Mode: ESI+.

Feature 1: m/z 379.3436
95.061 7 "C5H7N2+"
96.057 8 "C4H6N3+"
110.072 1
112.087 4
124.087 100 "C6H10N3+"
125.090 7
141.114 13 "C6H13N4+"
142.117 1
376.333 1
377.336 9
379.343 76
Interpretation: C22H43N4O+; most likely C22H42N4O as [M+H]+. No structure assigned. Likely class: Fatty Acyls. Confidence 0.97. Eluted at 10.3 min.
Possible structures for C22H42N4O [M+H]+ (probability): CCCCCCCCCCCCCCCC(=O)NCCCc1cnc(N)[nH]1 (in silico) 0.20; not listed 0.80

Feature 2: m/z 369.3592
72.081 7 "C4H10N+"
97.077 3 "C5H9N2+"
109.102 3
114.103 18 "C5H12N3+"
130.050 3
256.263 3
309.327 4 "C20H41N2+ (loss of CH4N2O)"
310.311 16 "C20H40NO+ (loss of CH5N3)"
311.315 4
369.359 100 "C21H45N4O+ precursor"
Interpretation: C21H44N4O, [M+H]+: CCCCCCCCCCCCCCCC(=O)NCCCCN=C(N)N or an isomer (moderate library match). The spectrum does not place double bonds or branches. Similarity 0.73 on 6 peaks. Eluted at 10.0 min.

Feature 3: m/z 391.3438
98.071 9 "C4H8N3+"
110.071 100 "C5H8N3+"
111.075 4
124.087 6 "C6H10N3+"
127.098 3
391.343 92 "C23H43N4O+ precursor"
Interpretation: C23H43N4O+; most likely C23H42N4O as [M+H]+. No structure assigned. Confidence 0.93. Eluted at 10.3 min.
Possible structures for C23H42N4O [M+H]+ (probability): CCCCCCCCC=CCCCCCCCC(=O)NCCc1cnc(N)[nH]1 (in silico) 0.18; not listed 0.82

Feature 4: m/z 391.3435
69.046 1
98.072 9 "C4H8N3+"
110.072 100 "C5H8N3+"
111.075 7
124.087 3
127.098 4 "C5H11N4+"
391.343 66 "C23H43N4O+ precursor"
Interpretation: C23H43N4O+; most likely C23H42N4O as [M+H]+. No structure assigned. Confidence 0.93. Eluted at 10.3 min.
Possible structures for C23H42N4O [M+H]+ (probability): CCCCCCCCC=CCCCCCCCC(=O)NCCc1cnc(N)[nH]1 (in silico) 0.18; not listed 0.82

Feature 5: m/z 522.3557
86.097 17 "C5H12N+"
104.107 56 "C5H14NO+"
125.000 15 "C2H6O4P+"
166.062 5 "C5H13NO3P+"
184.074 100 "C5H15NO4P+"
185.077 5
522.355 79 "C26H53NO7P+ precursor"
Interpretation: Lipid: LPC 18:1 (C26H52NO7P, [M+H]+). The chain is known only by its carbons and double bonds. Eluted at 10.5 min.

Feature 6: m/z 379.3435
95.061 6 "C5H7N2+"
96.056 9 "C4H6N3+"
110.071 1
112.087 4
113.090 1
124.087 100 "C6H10N3+"
125.090 6
141.113 12 "C6H13N4+"
376.332 2
377.335 9
379.343 75 "C22H43N4O+ precursor"
Interpretation: C22H43N4O+; most likely C22H42N4O as [M+H]+. No structure assigned. Likely class: Fatty Acyls. Confidence 0.97. Eluted at 10.2 min.
Possible structures for C22H42N4O [M+H]+ (probability): CCCCCCCCCCCCCCCC(=O)NCCCc1cnc(N)[nH]1 (in silico) 0.20; not listed 0.80

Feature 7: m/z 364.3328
83.061 6 "C4H7N2+"
95.061 86 "C5H7N2+"
96.064 5
110.072 46 "C5H8N3+"
112.087 57 "C5H10N3+"
113.090 4
364.332 100 "C22H42N3O+ precursor"
Interpretation: C22H42N3O+; most likely C22H41N3O as [M+H]+. No structure assigned. Likely class: Fatty Acyls. Confidence 0.99. Eluted at 10.1 min.

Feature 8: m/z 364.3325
83.061 3 "C4H7N2+"
95.061 73 "C5H7N2+"
96.064 3
110.072 18 "C5H8N3+"
112.087 50 "C5H10N3+"
113.090 4
364.332 100 "C22H42N3O+ precursor"
Interpretation: C22H42N3O+; most likely C22H41N3O as [M+H]+. No structure assigned. Likely class: Fatty Acyls. Confidence 0.99. Eluted at 10.1 min.

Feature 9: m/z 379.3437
82.066 1
95.061 8 "C5H7N2+"
96.057 8 "C4H6N3+"
112.087 5 "C5H10N3+"
113.090 1
124.087 100 "C6H10N3+"
125.090 6
141.114 12 "C6H13N4+"
376.331 2
377.336 11
379.343 75
Interpretation: C22H43N4O+; most likely C22H42N4O as [M+H]+. No structure assigned. Likely class: Fatty Acyls. Confidence 0.97. Eluted at 10.2 min.
Possible structures for C22H42N4O [M+H]+ (probability): CCCCCCCCCCCCCCCC(=O)NCCCc1cnc(N)[nH]1 (in silico) 0.20; not listed 0.80

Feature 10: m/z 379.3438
72.082 2
96.056 7 "C4H6N3+"
110.071 3
114.103 4 "C5H12N3+"
124.087 100 "C6H10N3+"
125.090 7
141.114 14 "C6H13N4+"
322.311 4 "C21H40NO+ (loss of CH3N3)"
377.334 4
379.344 71 "C22H43N4O+ precursor"
Interpretation: C22H43N4O+; most likely C22H42N4O as [M+H]+. No structure assigned. Likely class: Fatty Acyls. Confidence 0.97. Eluted at 9.9 min.
Possible structures for C22H42N4O [M+H]+ (probability): CCCCCCCCCCCCCCCC(=O)NCCCc1cnc(N)[nH]1 (in silico) 0.20; not listed 0.80

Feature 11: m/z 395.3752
72.081 9 "C4H10N+"
83.086 2 "C6H11+"
95.086 2 "C7H11+"
97.076 4 "C5H9N2+"
97.102 2 "C7H13+"
109.102 3 "C8H13+"
110.072 2 "C5H8N3+"
114.103 21 "C5H12N3+"
135.117 2 "C10H15+"
335.342 4 "C22H43N2+ (loss of CH4N2O)"
336.327 19 "C22H42NO+ (loss of CH5N3)"
337.330 6
378.348 3 "C23H44N3O+ (loss of NH3)"
395.375 100 "C23H47N4O+ precursor"
Interpretation: C23H47N4O+; most likely C23H46N4O as [M+H]+. No structure assigned. Likely class: Fatty Acyls. Confidence 0.94. Eluted at 10.6 min.

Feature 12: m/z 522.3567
86.097 13 "C5H12N+"
104.107 49 "C5H14NO+"
105.112 3
125.000 13 "C2H6O4P+"
166.063 3
184.073 100 "C5H15NO4P+"
185.076 6
504.346 2
522.355 71 "C26H53NO7P+ precursor"
Interpretation: [M+H]+ of LPC 18:1, C26H52NO7P (rule-based lipid annotation). Eluted at 10.4 min.

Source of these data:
Source: Suberea (sponge)
Study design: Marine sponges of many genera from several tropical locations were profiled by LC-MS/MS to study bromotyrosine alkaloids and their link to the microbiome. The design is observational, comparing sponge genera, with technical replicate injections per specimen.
Extract: dichloromethane-methanol (1:1)
Material: frozen sponge tissue
Setting: Solomon Islands
Method: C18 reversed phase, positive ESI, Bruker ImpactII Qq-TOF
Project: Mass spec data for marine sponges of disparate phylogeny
Keywords: Marine sponge, Natural products
